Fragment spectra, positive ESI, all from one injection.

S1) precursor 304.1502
strong (>30%): 72.0808 [C4H10N+] 86.0964 [C5H12N+] 132.1019 [C6H14NO2+] 145.0607 [C5H9N2O3+] 145.0970 [C6H13N2O2+]
medium (5-30%): 70.0653 [C4H8N+] 74.0601 [C3H8NO+] 85.0396 [C3H5N2O+] 87.0997 88.0393 [C3H6NO2+] 118.0860 [C5H12NO2+] 127.0501 [C5H7N2O2+] 143.1178 [C7H15N2O+] 159.1127 [C7H15N2O2+] 173.0558 [C6H9N2O4+] 173.0920 [C7H13N2O3+] 187.1077 [C8H15N2O3+] 189.1232 [C8H17N2O3+] 203.1394 [C9H19N2O3+] 205.1180 [C8H17N2O4+ (C4H5NO2 lost)] 223.1073 [C11H15N2O3+ (CH7NO3 lost)] 240.1339 [C11H18N3O3+ (CH2O2 + H2O lost)]
weak (<5%): 60.0447 [C2H6NO+] 101.0709 [C4H9N2O+] 155.0452 [C6H7N2O3+] 269.1135 [C12H17N2O5+ (H2O + NH3 lost)]
ID: Ion C12H22N3O6+, likely [M+H]+ of C12H21N3O6; structure open. Confidence 0.99. It comes off at 2.6 min.
Structure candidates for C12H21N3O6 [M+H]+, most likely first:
  0.06 Asp-Gly-Ile, CCC(C)C(NC(=O)CNC(=O)C(N)CC(=O)O)C(=O)O
  0.05 Asp-Gly-Leu, CC(C)CC(NC(=O)CNC(=O)C(N)CC(=O)O)C(=O)O
  0.89 none of these

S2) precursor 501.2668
strong (>30%): 86.0600 [C4H8NO+] 86.0964 [C5H12N+] 171.0764 [C7H11N2O3+] 260.1239 [C10H18N3O5+]
medium (5-30%): 143.0814 [C6H11N2O2+] 147.0764 [C5H11N2O3+] 261.1272
ID: Ion formula C21H37N6O8+; adduct and structure open. Confidence 0.96. It comes off at 2.6 min.

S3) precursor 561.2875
strong (>30%): 72.0808 [C4H10N+] 86.0964 [C5H12N+] 101.0709 [C4H9N2O+] 132.1019 [C6H14NO2+] 216.0978 [C8H14N3O4+] 244.0926 [C9H14N3O5+] 331.1244 [C12H19N4O7+] 357.1765 [C15H25N4O6+]
medium (5-30%): 60.0447 [C2H6NO+] 84.0444 [C4H6NO+] 105.0658 [C3H9N2O2+] 141.1024 [C7H13N2O+] 159.1130 [C7H15N2O2+] 169.0973 [C8H13N2O2+] 181.0607 [C8H9N2O3+] 186.1245 [C8H16N3O2+] 187.1077 [C8H15N2O3+] 198.0873 [C8H12N3O3+] 199.0714 [C8H11N2O4+] 226.0821 [C9H12N3O4+] 227.0660 [C9H11N2O5+] 247.1287 [C10H19N2O5+] 296.0865 297.1554 [C13H21N4O4+] 314.0983 [C12H16N3O7+]
weak (<5%): 70.0652 [C4H8N+] 294.1427 430.1917
ID: Ion C23H41N6O10+, likely [M+H]+ of C23H40N6O10; structure open. Confidence 1.00. It comes off at 2.6 min.

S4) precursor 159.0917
strong (>30%): 132.0808 [C9H10N+ (HCN lost)] 159.0917 [C10H11N2+ (precursor)]
medium (5-30%): 130.0652 [C9H8N+ (CH3N lost)]
weak (<5%): 117.9595 118.0652 [C8H8N+ (C2H3N lost)] 133.0843 142.0650 [C10H8N+ (NH3 lost)]
ID: Ion formula C10H11N2+; adduct and structure open. Possibly formed in the source. Confidence 1.00. It comes off at 2.6 min.

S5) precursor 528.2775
strong (>30%): 70.0652 [C4H8N+] 101.0709 [C4H9N2O+] 229.1545 [C11H21N2O3+] 266.0769 [C11H12N3O5+] 283.1033 [C11H15N4O5+]
medium (5-30%): 84.0444 [C4H6NO+] 86.0964 [C5H12N+] 87.0554 [C3H7N2O+] 88.0393 [C3H6NO2+] 132.1019 [C6H14NO2+] 144.0765 [C5H10N3O2+] 172.0715 [C6H10N3O3+] 189.0980 [C6H13N4O3+] 224.0668 [C9H10N3O4+] 241.0928 [C9H13N4O4+] 265.0930 [C11H13N4O4+] 282.1193 [C11H16N5O4+] 300.1295 [C11H18N5O5+]
weak (<5%): 127.0501 [C5H7N2O2+] 129.1021 [C6H13N2O+] 155.0816 [C7H11N2O2+] 183.1488 [C10H19N2O+] 209.0923 [C10H13N2O3+] 248.0669
ID: Ion C22H38N7O8+, likely [M+H]+ of C22H37N7O8; structure open. Confidence 1.00. It comes off at 2.7 min.

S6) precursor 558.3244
strong (>30%): 86.0964 [C5H12N+] 87.0553 [C3H7N2O+] 147.0763 [C5H11N2O3+] 185.1284 [C9H17N2O2+] 200.1392 [C9H18N3O2+] 299.1710 [C13H23N4O4+]
medium (5-30%): 70.0652 [C4H8N+] 101.0709 [C4H9N2O+] 130.0499 [C5H8NO3+] 157.1335 [C8H17N2O+] 183.1127 [C9H15N2O2+] 186.0872 [C7H12N3O3+] 226.1184 [C10H16N3O3+] 228.1340 [C10H18N3O3+] 254.1497 [C12H20N3O3+] 260.1604 [C11H22N3O4+] 270.1446 [C12H20N3O4+] 271.1765 [C12H23N4O3+] 367.2339 [C18H31N4O4+] 384.2598
weak (<5%): 282.1448 [C13H20N3O4+] 300.1751
ID: Ion C24H44N7O8+, likely [M+H]+ of C24H43N7O8; structure open. Confidence 1.00. It comes off at 2.7 min.

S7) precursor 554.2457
strong (>30%): 136.0756 [C8H10NO+] 193.0970 [C10H13N2O2+] 217.0817 [C8H13N2O5+] 221.0918 [C11H13N2O3+]
medium (5-30%): 70.0653 [C4H8N+] 72.0808 [C4H10N+] 74.0601 [C3H8NO+] 118.0861 [C5H12NO2+] 144.0656 [C6H10NO3+] 171.0762 [C7H11N2O3+] 189.0868 [C7H13N2O4+] 201.1232 [C9H17N2O3+] 219.1337 [C9H19N2O4+] 270.1441 [C12H20N3O4+] 279.0969 [C13H15N2O5+] 316.1500 [C13H22N3O6+] 336.1186 [C15H18N3O6+]
weak (<5%): 130.0498 [C5H8NO3+] 173.1280 [C8H17N2O2+] 229.1179 [C10H17N2O4+]
ID: Ion C24H36N5O10+, likely [M+H]+ of C24H35N5O10; structure open. Class: Polypeptides. Confidence 0.99. It comes off at 2.7 min.
Structure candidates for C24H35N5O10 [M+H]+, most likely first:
  0.19 CC(C)C(NC(=O)C(NC(=O)C(CC(=O)O)NC(=O)C(Cc1ccc(O)cc1)NC(=O)CN)C(C)O)C(=O)O (in silico)
  0.81 none of these

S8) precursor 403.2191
strong (>30%): 86.0964 [C5H12N+]
medium (5-30%): 72.0808 [C4H10N+] 118.0862 [C5H12NO2+] 143.1179 [C7H15N2O+] 171.1127 [C8H15N2O2+] 173.0558 [C6H9N2O4+] 187.1078 [C8H15N2O3+] 199.1804 [C11H23N2O+] 233.1129 [C9H17N2O5+] 286.1396 [C12H20N3O5+]
weak (<5%): 198.0761 [C9H12NO4+]
ID: Ion C17H31N4O7+, likely [M+H]+ of C17H30N4O7; structure open. Class: Polypeptides. Confidence 1.00. It comes off at 2.7 min.
Structure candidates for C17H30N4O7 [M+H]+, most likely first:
  0.17 CC(C)CC(N)C(=O)NCC(=O)NC(CC(=O)O)C(=O)NC(C(=O)O)C(C)C (in silico)
  0.83 none of these

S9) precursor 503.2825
strong (>30%): 187.1440 [C9H19N2O2+]
medium (5-30%): 72.0808 [C4H10N+] 74.0600 [C3H8NO+] 86.0964 [C5H12N+] 87.0553 [C3H7N2O+] 101.0708 [C4H9N2O+] 127.0502 [C5H7N2O2+] 144.0767 [C5H10N3O2+] 172.0716 [C6H10N3O3+] 175.1077 [C7H15N2O3+] 209.0920 [C10H13N2O3+] 215.1389 [C10H19N2O3+] 226.1183 [C10H16N3O3+] 254.1131 [C11H16N3O4+] 255.0968 [C11H15N2O5+] 271.1396 [C11H19N4O4+] 272.1234 [C11H18N3O5+] 289.1502 [C11H21N4O5+]
weak (<5%): 230.1134 [C9H16N3O4+]
ID: Ion C21H39N6O8+, likely [M+H]+ of C21H38N6O8; structure open. Confidence 0.96. It comes off at 2.7 min.
Structure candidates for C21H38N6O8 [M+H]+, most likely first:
  0.11 CC(C)CC(NC(=O)C(N)C(C)O)C(=O)NC(CC(N)=O)C(=O)NCC(=O)NC(C(=O)O)C(C)C (in silico)
  0.89 none of these

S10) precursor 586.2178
strong (>30%): 150.0583 [C5H12NO2S+] 223.1075 [C11H15N2O3+]
medium (5-30%): 70.0652 [C4H8N+] 87.0552 [C3H7N2O+] 104.0528 [C4H10NS+] 136.0757 [C8H10NO+] 141.0657 [C6H9N2O2+] 159.0765 [C6H11N2O3+] 178.0860 [C10H12NO2+] 187.0712 [C7H11N2O4+] 251.1025 [C12H15N2O4+] 261.0903 308.1237 [C14H18N3O5+]
weak (<5%): 102.0549 [C4H8NO2+] 133.0317 [C5H9O2S+] 167.0814 [C8H11N2O2+] 213.0866 [C9H13N2O4+] 221.0920 [C11H13N2O3+] 224.1107
ID: Ion formula C24H36N5O10S+; adduct and structure open. Class: Polypeptides. Confidence 0.97. It comes off at 2.7 min.

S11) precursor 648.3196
strong (>30%): 86.0964 [C5H12N+] 143.1178 [C7H15N2O+] 171.1127 [C8H15N2O2+] 228.1341 [C10H18N3O3+] 313.2230 [C15H29N4O3+]
medium (5-30%): 175.0714 [C6H11N2O4+] 183.1128 [C9H15N2O2+] 193.0816 [C6H13N2O5+] 200.1390 [C9H18N3O2+] 203.0660 [C7H11N2O5+] 229.1181 [C10H17N2O4+] 272.0874 [C10H14N3O6+] 286.1396 [C12H20N3O5+] 290.0978 [C10H16N3O7+] 343.1609 [C14H23N4O6+]
ID: Ion C26H46N7O12+, likely [M+H]+ of C26H45N7O12; structure open. Confidence 0.99. It comes off at 2.7 min.

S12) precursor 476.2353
strong (>30%): 86.0964 [C5H12N+]
medium (5-30%): 104.0705 [C4H10NO2+] 161.0920 [C6H13N2O3+] 171.1126 [C8H15N2O2+] 203.0660 [C7H11N2O5+]
weak (<5%): 175.0713 [C6H11N2O4+]
ID: Ion formula C19H34N5O9+; adduct and structure open. Confidence 0.94. It comes off at 2.7 min.

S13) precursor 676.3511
strong (>30%): 72.0809 [C4H10N+] 86.0964 [C5H12N+] 157.1335 [C8H17N2O+] 159.0764 [C6H11N2O3+] 185.1284 [C9H17N2O2+] 217.0817 [C8H13N2O5+] 260.1236 [C10H18N3O5+]
medium (5-30%): 70.0652 [C4H8N+] 74.0600 [C3H8NO+] 120.0655 [C4H10NO3+] 177.0868 [C6H13N2O4+] 189.0867 [C7H13N2O4+] 199.0713 [C8H11N2O4+] 213.1590 [C11H21N2O2+] 215.1025 [C9H15N2O4+] 239.1746 [C13H23N2O2+] 242.1140 256.0925 [C10H14N3O5+] 270.1078 [C11H16N3O5+] 278.1356 [C11H16N7O2+] 284.1956 288.1196 298.1389 [C13H20N3O5+] 316.1497 [C13H22N3O6+] 355.1609 [C15H23N4O6+] 357.1407 [C14H21N4O7+] 375.1513 [C14H23N4O8+]
weak (<5%): 86.0600 [C4H8NO+] 241.1541 [C12H21N2O3+] 345.1406 [C13H21N4O7+] 369.1768 [C16H25N4O6+] 474.2185 [C19H32N5O9+]
ID: Ion C28H50N7O12+, likely [M+H]+ of C28H49N7O12; structure open. Confidence 0.97. It comes off at 2.7 min.

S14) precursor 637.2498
strong (>30%): 104.0528 [C4H10NS+] 187.0712 [C7H11N2O4+] 203.0660 [C7H11N2O5+] 249.1264 260.0875 [C9H14N3O6+]
medium (5-30%): 56.0498 [C3H6N+] 60.0446 [C2H6NO+] 70.0652 [C4H8N+] 72.0808 [C4H10N+] 86.0602 [C4H8NO+] 102.0548 [C4H8NO2+] 118.0861 [C5H12NO2+] 130.0499 [C5H8NO3+] 157.0609 [C6H9N2O3+] 159.0766 [C6H11N2O3+] 170.0447 [C7H8NO4+] 173.0560 175.0714 [C6H11N2O4+] 199.0708 [C8H11N2O4+] 201.1228 [C9H17N2O3+] 241.0813 [C10H13N2O5+] 242.0767 [C9H12N3O5+] 261.0905 284.0875 [C11H14N3O6+] 298.1033 [C12H16N3O6+] 302.0981 [C11H16N3O7+] 318.1115 325.1145 [C13H17N4O6+] 326.0954 [C17H16N3O2S+] 343.1249 [C13H19N4O7+] 361.1347 371.1195 [C14H19N4O8+] 389.1294 [C14H21N4O9+] 399.1530 [C13H27N4O8S+] 427.1465 [C17H23N4O9+] 444.1732 [C17H26N5O9+]
ID: Ion C24H41N6O12S+, likely [M+H]+ of C24H40N6O12S; structure open. Confidence 0.97. It comes off at 2.7 min.

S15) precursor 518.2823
strong (>30%): 72.0808 [C4H10N+] 86.0963 [C5H12N+] 157.1334 [C8H17N2O+] 185.1283 [C9H17N2O2+] 215.1024 [C9H15N2O4+]
medium (5-30%): 120.0654 [C4H10NO3+] 169.0970 [C8H13N2O2+] 187.1075 [C8H15N2O3+] 217.0816 [C8H13N2O5+] 235.0922 [C8H15N2O6+] 316.1497 [C13H22N3O6+]
weak (<5%): 70.0652 [C4H8N+]
ID: Ion C22H40N5O9+, likely [M+H]+ of C22H39N5O9; structure open. Confidence 1.00. It comes off at 2.7 min.
Structure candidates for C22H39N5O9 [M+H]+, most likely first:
  0.17 CC(C)CC(NC(=O)C(C)N)C(=O)NC(C(=O)NC(CC(=O)O)C(=O)NC(C(=O)O)C(C)O)C(C)C (in silico)
  0.83 none of these

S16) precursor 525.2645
strong (>30%): 382.1692 [C14H25N5NaO6+] 426.1952 [C16H29N5NaO7+ (C5H9NO lost)] 481.2377 [C19H34N6NaO7+ (C2H4O lost)] 525.2639 [C21H38N6NaO8+ (precursor)]
medium (5-30%): 70.0652 [C4H8N+] 427.1978
weak (<5%): 325.1479 [C12H22N4NaO5+] 383.1724
ID: Ion C21H38N6NaO8+, likely [M+Na]+ of C21H38N6O8; structure open. Confidence 0.99. It comes off at 2.7 min.

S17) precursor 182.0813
strong (>30%): 140.0704 [C7H10NO2+ (C2H2O lost)] 168.0654 [C8H10NO3+ (CH2 lost)] 182.0810 [C9H12NO3+ (precursor)]
medium (5-30%): 122.0598 [C7H8NO+ (C2H4O2 lost)]
weak (<5%): 169.0690
ID: Ion C9H12NO3+, likely [M+H]+ of C9H11NO3; structure open. Confidence 0.93. It comes off at 2.7 min.

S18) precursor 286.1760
strong (>30%): 70.0652 [C4H8N+] 127.0865 [C6H11N2O+] 155.0814 [C7H11N2O2+]
medium (5-30%): 86.0964 [C5H12N+] 229.1544 [C11H21N2O3+ (C2H3NO lost)]
weak (<5%): 286.1761 [C13H24N3O4+ (precursor)]
ID: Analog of diprotin A (CCC(C)C(N)C(=O)N1CCCC1C(=O)NC(C(=O)O)C(C)CC); mass difference -56.0626, -C4H8. Formula C13H23N3O4, [M+H]+. Treat the relationship as a lead only. It comes off at 2.7 min.

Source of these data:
Study organism: Mammalia
Acquired on: Q Exactive
This injection: method: LC-MS/MS, Q Exactive, DDA; extract: 50% methanol; material: in vitro digested food
Dataset: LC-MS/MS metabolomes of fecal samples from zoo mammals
